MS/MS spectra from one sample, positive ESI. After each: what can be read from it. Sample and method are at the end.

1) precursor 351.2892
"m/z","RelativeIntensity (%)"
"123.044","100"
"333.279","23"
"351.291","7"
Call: Likely formula C22H38O3 ([M+H]+, ion C22H39O3+). (p = 0.92). It comes off at 397 s.
Candidates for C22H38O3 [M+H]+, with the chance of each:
- 5-(15-hydroxyhexadecyl)benzene-1,3-diol, CC(O)CCCCCCCCCCCCCCc1cc(O)cc(O)c1: 0.24
- CCCCCCCCCCCCCCC(O)Cc1cc(O)cc(O)c1 (in silico): 0.03
- OCCCCCCCCCCCCCCCCc1cc(O)cc(O)c1 (in silico): 0.03
- none of these: 0.70
Fragment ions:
- 123.044: C7H7O2+
- 333.279: C22H37O2+
- 351.291: precursor

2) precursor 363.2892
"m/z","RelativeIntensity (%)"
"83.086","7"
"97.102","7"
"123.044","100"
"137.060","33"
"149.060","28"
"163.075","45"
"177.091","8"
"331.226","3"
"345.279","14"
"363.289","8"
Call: Composition C23H39O3+; not identified further. (p = 0.99). It comes off at 400 s.
Fragment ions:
- 83.086: C6H11+
- 97.102: C7H13+
- 123.044: C7H7O2+
- 137.060: C8H9O2+
- 149.060: C9H9O2+
- 163.075: C10H11O2+
- 177.091: C11H13O2+
- 345.279: C23H37O2+
- 363.289: precursor

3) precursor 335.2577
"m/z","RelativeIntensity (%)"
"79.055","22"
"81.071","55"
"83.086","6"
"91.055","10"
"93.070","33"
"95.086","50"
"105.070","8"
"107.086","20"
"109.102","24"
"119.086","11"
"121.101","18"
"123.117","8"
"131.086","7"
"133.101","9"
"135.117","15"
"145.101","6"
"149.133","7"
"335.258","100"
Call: Composition C21H35O3+; not identified further. (p = 1.00). It comes off at 399 s.
Fragment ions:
- 79.055: C6H7+
- 81.071: C6H9+
- 83.086: C6H11+
- 91.055: C7H7+
- 93.070: C7H9+
- 95.086: C7H11+
- 105.070: C8H9+
- 107.086: C8H11+
- 109.102: C8H13+
- 119.086: C9H11+
- 123.117: C9H15+
- 131.086: C10H11+
- 133.101: C10H13+
- 145.101: C11H13+
- 149.133: C11H17+
- 335.258: precursor

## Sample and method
Source: Mus musculus
Mass spectrometer: Q Exactive
Sample: treatment: iron-supplemented diet (0.6% Fe); time: day 0; method: C18 reverse phase, ESI positive, Q Exactive, microflow; extract: methanol-water (4:1); material: feces; health: healthy
Data set: 09182020 Mouse diet study microflow
Keywords: feeding study, iron overload, iron deficiency, metals, iron
